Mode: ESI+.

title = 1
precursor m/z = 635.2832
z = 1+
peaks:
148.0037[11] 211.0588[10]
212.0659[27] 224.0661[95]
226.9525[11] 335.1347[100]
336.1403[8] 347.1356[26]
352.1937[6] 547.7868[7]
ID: No confident match or formula. Elutes at 400 s.

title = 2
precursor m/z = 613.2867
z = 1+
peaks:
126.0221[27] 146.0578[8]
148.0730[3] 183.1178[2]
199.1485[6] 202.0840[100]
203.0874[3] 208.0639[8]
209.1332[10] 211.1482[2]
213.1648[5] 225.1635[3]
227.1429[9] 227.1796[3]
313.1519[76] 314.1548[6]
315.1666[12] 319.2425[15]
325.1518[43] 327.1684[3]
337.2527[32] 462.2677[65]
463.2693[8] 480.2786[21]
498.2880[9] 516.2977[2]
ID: No annotation. Elutes at 402 s.

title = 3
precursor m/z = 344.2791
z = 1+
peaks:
57.0703[4][C4H9+] 69.0701[7][C5H9+]
71.0862[4] 76.0396[100][C2H6NO2+]
81.0699[14][C6H9+] 83.0858[5][C6H11+]
89.0599[6] 90.0550[4][C3H8NO2+]
93.0699[5][C7H9+] 95.0857[7][C7H11+]
96.0691[4] 97.1012[7][C7H13+]
107.0856[5][C8H11+] 109.1012[4][C8H13+]
121.1012[6][C9H13+] 135.1169[7][C10H15+]
140.0685[5] 149.1315[4]
163.0754[4] 268.1825[4]
301.9944[4] 326.2689[21][C19H36NO3+ loss of H2O]
ID: Composition C19H38NO4+; not identified further. Class: Carboxylic acids and derivatives. (p = 1.00). Elutes at 403 s.

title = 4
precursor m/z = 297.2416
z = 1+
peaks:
67.0547[21][C5H7+] 71.0858[100][C5H11+]
81.0701[38][C6H9+] 83.0857[10][C6H11+]
84.9599[9] 91.0543[9][C7H7+]
93.0700[13][C7H9+] 95.0856[39][C7H11+]
97.1014[8][C7H13+] 99.0805[85][C6H11O+ loss of C12H22O2]
105.0701[10][C8H9+ loss of C10H24O3] 109.1012[17][C8H13+ loss of C10H20O3]
121.1010[16][C9H13+ loss of C9H20O3] 123.1167[9][C9H15+ loss of C9H18O3]
135.1171[14][C10H15+ loss of C8H18O3] 147.1169[49][C11H15+ loss of C7H18O3]
153.1275[12][C10H17O+ loss of C8H16O2] 163.1481[19][C12H19+ loss of C6H14O3]
165.1276[24][C11H17O+ loss of C7H16O2] 173.1325[9]
181.1584[14][C12H21O+ loss of C6H12O2] 204.9336[12]
232.9284[45] 243.2111[14][C18H27+ loss of 3 H2O]
250.9390[29] 261.2216[17][C18H29O+ loss of 2 H2O]
279.2317[60][C18H31O2+ loss of H2O] 297.2412[9][C18H33O3+ precursor]
ID: Composition C18H33O3+; not identified further. (p = 1.00). Elutes at 407 s.

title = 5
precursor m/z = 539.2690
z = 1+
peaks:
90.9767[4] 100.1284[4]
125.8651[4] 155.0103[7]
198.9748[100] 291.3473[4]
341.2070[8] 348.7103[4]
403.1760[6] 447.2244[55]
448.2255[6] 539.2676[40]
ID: Unknown. Elutes at 408 s.

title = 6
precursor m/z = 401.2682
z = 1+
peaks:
72.0810[3] 90.9771[3]
93.0702[3] 95.0857[5][C7H11+]
107.0858[3] 109.1012[4]
118.0863[7] 123.1171[6][C9H15+]
128.9543[3] 129.9881[6]
133.1007[3] 135.1168[4]
149.0970[4] 149.1331[4][C11H17+]
151.0755[100][C9H11O2+] 177.1271[4][C12H17O+]
189.0908[3] 191.1071[27][C12H15O2+]
383.2583[3] 401.2660[18][C25H37O4+ precursor]
ID: Tentative composition C25H37O4+. (p = 0.90). Elutes at 410 s.

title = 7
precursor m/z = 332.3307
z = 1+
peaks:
50.9749[3] 58.0656[20][C3H8N+]
61.0662[3] 80.0596[3]
81.0700[3][C6H9+] 91.0542[46][C7H7+]
100.9807[4] 119.0861[6][C9H11+]
131.8753[4] 135.0030[4]
149.0604[27] 151.0922[3]
240.2697[20][C16H34N+ loss of C7H8] 332.3309[100][C23H42N+ precursor]
ID: [M]+ of C23H42N: Benzyl-dimethyl-tetradecylammonium, CCCCCCCCCCCCCC[N+](C)(C)Cc1ccccc1, or an isomer much like it. Class: Benzene and substituted derivatives. (p = 0.97). Elutes at 411 s.
Candidates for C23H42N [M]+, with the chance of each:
- Benzyl-dimethyl-tetradecylammonium, CCCCCCCCCCCCCC[N+](C)(C)Cc1ccccc1, p=0.97
- something else, p=0.03

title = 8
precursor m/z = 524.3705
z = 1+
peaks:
86.0965[17][C5H12N+] 98.9842[4]
104.1070[83][C5H14NO+] 124.9998[7][C2H6O4P+]
155.0105[4] 184.0735[100][C5H15NO4P+]
506.3611[5][C26H53NO6P+ loss of H2O] 524.3741[11][C26H55NO7P+ precursor]
ID: [M+H]+ of LPC 18:0, C26H54NO7P (rule-based lipid annotation). Branching and the place of the chain on the backbone are not determined. Elutes at 411 s.

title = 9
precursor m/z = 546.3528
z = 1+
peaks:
57.0705[6][C4H9+] 71.0858[11][C5H11+]
75.0278[5] 85.1012[7][C6H13+]
89.0601[12] 104.1070[100][C5H14NO+]
136.8215[6] 146.9821[10][C2H5NaO4P+]
162.9022[7] 219.2702[6]
441.0061[7] 487.2806[35][C23H45NaO7P+ loss of C3H9N]
ID: Tentative: LPC 18:0 (C26H54NO7P, [M+Na]+). Belongs to lysophosphatidylcholine. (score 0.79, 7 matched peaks). Elutes at 413 s.

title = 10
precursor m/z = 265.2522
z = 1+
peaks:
55.0547[25][C4H7+] 57.0704[21][C4H9+]
67.0546[24][C5H7+ loss of C13H26O] 69.0702[62][C5H9+ loss of C13H24O]
71.0859[12][C5H11+ loss of C13H22O] 79.0544[10][C6H7+ loss of C12H26O]
81.0701[51][C6H9+ loss of C12H24O] 83.0857[51][C6H11+ loss of C12H22O]
85.1012[8][C6H13+ loss of C12H20O] 93.0700[23][C7H9+ loss of C11H24O]
95.0856[61][C7H11+ loss of C11H22O] 97.0649[10][C6H9O+ loss of C12H24]
97.1013[48][C7H13+ loss of C11H20O] 107.0855[21][C8H11+ loss of C10H22O]
109.1012[41][C8H13+ loss of C10H20O] 111.1169[19][C8H15+ loss of C10H18O]
121.1012[38][C9H13+ loss of C9H20O] 123.1169[17][C9H15+ loss of C9H18O]
135.1169[43][C10H15+ loss of C8H18O] 137.1324[8][C10H17+ loss of C8H16O]
149.1326[31][C11H17+ loss of C7H16O] 151.1483[7][C11H19+ loss of C7H14O]
163.1482[18][C12H19+ loss of C6H14O] 165.1638[6][C12H21+ loss of C6H12O]
177.1642[9][C13H21+ loss of C5H12O] 191.1794[8][C14H23+ loss of C4H10O]
247.2420[58][C18H31+ loss of H2O] 265.2524[100][C18H33O+ precursor]
ID: Composition C18H33O+; not identified further. Class: Fatty Acyls. (p = 1.00). Elutes at 415 s.

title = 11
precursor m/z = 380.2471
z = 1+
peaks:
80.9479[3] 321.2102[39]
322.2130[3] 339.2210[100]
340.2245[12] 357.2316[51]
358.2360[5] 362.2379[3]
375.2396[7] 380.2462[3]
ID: Not annotated. Elutes at 416 s.

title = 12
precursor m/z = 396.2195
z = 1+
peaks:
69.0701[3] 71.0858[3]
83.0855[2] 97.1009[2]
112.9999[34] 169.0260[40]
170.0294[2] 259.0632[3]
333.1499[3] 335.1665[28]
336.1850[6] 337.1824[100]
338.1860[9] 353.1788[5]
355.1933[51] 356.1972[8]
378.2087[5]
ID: Unknown. Elutes at 416 s.

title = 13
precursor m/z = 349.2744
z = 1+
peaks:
69.0703[2] 71.0857[5][C5H11+]
81.0699[4][C6H9+] 109.0647[5][C7H9O+]
119.0855[2] 123.0802[12][C8H11O+]
179.1431[88][C12H19O+ loss of C10H18O2] 180.1466[4]
293.2114[5][C18H29O3+ loss of C4H8] 331.2635[4][C22H35O2+ loss of H2O]
349.2739[100][C22H37O3+ precursor]
ID: Composition C22H37O3+; not identified further. (p = 1.00). Elutes at 417 s.

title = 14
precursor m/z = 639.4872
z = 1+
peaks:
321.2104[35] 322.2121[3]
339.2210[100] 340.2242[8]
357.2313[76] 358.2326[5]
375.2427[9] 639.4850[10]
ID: Unknown. Elutes at 418 s.

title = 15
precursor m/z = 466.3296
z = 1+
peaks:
64.9777[4] 69.0703[2]
69.9673[3] 80.9482[3]
83.0856[3] 84.0809[6][C5H10N+]
148.8516[3] 149.0967[5][C10H13O+]
155.0106[11][C3H8O5P+] 194.9379[4]
237.0380[3] 294.3152[100][C20H40N+ loss of C3H9O6P]
295.3174[6] 312.3255[53][C20H42NO+ loss of C3H7O5P]
313.3297[3] 317.2446[7]
334.7745[3] 392.2917[5][C20H43NO4P+ loss of C3H6O2]
448.3190[21][C23H47NO5P+ loss of H2O] 458.8844[3]
466.3255[25][C23H49NO6P+ precursor]
ID: Ion C23H49NO6P+, likely [M+H]+ of C23H48NO6P; structure open. Class: Glycerophospholipids. (p = 0.95). Elutes at 421 s.

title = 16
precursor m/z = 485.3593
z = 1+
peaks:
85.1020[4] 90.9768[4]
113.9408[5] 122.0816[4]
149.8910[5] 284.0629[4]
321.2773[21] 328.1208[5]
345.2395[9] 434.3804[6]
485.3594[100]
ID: No annotation. Elutes at 424 s.

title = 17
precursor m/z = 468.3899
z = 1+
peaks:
54.0386[5] 57.0704[24][C4H9+]
71.0859[31][C5H11+] 85.1013[23][C6H13+]
89.0598[100] 98.9842[27]
121.9745[6] 133.0861[37]
150.9110[6] 155.0105[53]
173.0221[6] 177.1128[9]
188.0512[7] 283.1741[10][C12H27O7+ loss of C12H27N]
293.7957[7] 371.9518[6]
ID: Ion C24H54NO7+, likely [M+NH4]+ of C24H50O7; structure open. Class: Organooxygen compounds. (p = 0.93). Elutes at 425 s.
Candidates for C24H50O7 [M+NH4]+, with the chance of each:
- Hexaethylene glycol monododecyl ether, CCCCCCCCCCCCOCCOCCOCCOCCOCCOCCO, p=0.50
- something else, p=0.50

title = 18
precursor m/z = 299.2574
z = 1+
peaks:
55.0547[20][C4H7+] 57.0704[90][C4H9+]
67.0546[39][C5H7+] 69.0703[65][C5H9+]
71.0859[100][C5H11+] 79.0545[17][C6H7+]
81.0701[100][C6H9+] 83.0857[70][C6H11+]
95.0856[50][C7H11+] 97.1013[66][C7H13+]
107.0855[28][C8H11+ loss of C10H24O3] 109.1012[40][C8H13+ loss of C10H22O3]
111.1169[26][C8H15+ loss of C10H20O3] 119.0854[13][C9H11+ loss of C9H24O3]
121.1014[15][C9H13+ loss of C9H22O3] 123.1169[57][C9H15+ loss of C9H20O3]
133.1012[24][C10H13+ loss of C8H22O3] 135.1170[12][C10H15+ loss of C8H20O3]
141.1275[90][C9H17O+ loss of C9H18O2] 147.1169[12][C11H15+ loss of C7H20O3]
161.1329[14][C12H17+ loss of C6H18O3] 163.1488[11][C12H19+ loss of C6H16O3]
184.8884[19] 245.2261[25][C18H29+ loss of 3 H2O]
253.2529[13][C17H33O+ loss of CH2O2] 263.2373[19][C18H31O+ loss of 2 H2O]
281.2469[15][C18H33O2+ loss of H2O] 299.2569[26][C18H35O3+ precursor]
ID: Composition C18H35O3+; not identified further. Class: Fatty Acyls. (p = 1.00). Elutes at 426 s.

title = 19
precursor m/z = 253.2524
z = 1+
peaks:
55.0547[8][C4H7+ loss of C13H26O] 57.0395[5]
57.0704[100][C4H9+ loss of C13H24O] 67.0547[17][C5H7+ loss of C12H26O]
69.0704[15][C5H9+ loss of C12H24O] 71.0495[7][C4H7O+ loss of C13H26]
71.0859[98][C5H11+ loss of C12H22O] 79.0562[6]
81.0700[78][C6H9+ loss of C11H24O] 83.0855[11][C6H11+ loss of C11H22O]
87.0443[8] 95.0854[49][C7H11+ loss of C10H22O]
97.1013[15][C7H13+ loss of C10H20O] 109.1014[36][C8H13+ loss of C9H20O]
123.1171[40][C9H15+ loss of C8H18O] 141.1276[76][C9H17O+ loss of C8H16]
184.8894[78] 235.2416[9][C17H31+ loss of H2O]
253.2529[35][C17H33O+ precursor]
ID: Composition C17H33O+; not identified further. Class: Fatty Acyls. (p = 1.00). Elutes at 428 s.

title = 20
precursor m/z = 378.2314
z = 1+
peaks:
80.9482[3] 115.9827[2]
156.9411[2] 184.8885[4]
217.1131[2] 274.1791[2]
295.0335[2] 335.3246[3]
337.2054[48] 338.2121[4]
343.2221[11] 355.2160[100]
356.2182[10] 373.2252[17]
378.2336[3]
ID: Not annotated. Elutes at 429 s.

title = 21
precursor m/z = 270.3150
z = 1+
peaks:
57.0704[39][C4H9+] 71.0858[24][C5H11+ loss of C13H29N]
85.1014[18][C6H13+ loss of C12H27N] 95.0851[2]
135.0033[4] 153.9051[2]
214.1596[5] 233.0712[2]
243.8113[2] 270.3151[100][C18H40N+ precursor]
ID: Composition C18H40N+; not identified further. Class: Organonitrogen compounds. (p = 1.00). Elutes at 430 s.

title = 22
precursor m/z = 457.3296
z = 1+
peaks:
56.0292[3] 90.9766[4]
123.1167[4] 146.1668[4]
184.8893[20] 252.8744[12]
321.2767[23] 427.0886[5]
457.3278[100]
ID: Not annotated. Elutes at 431 s.
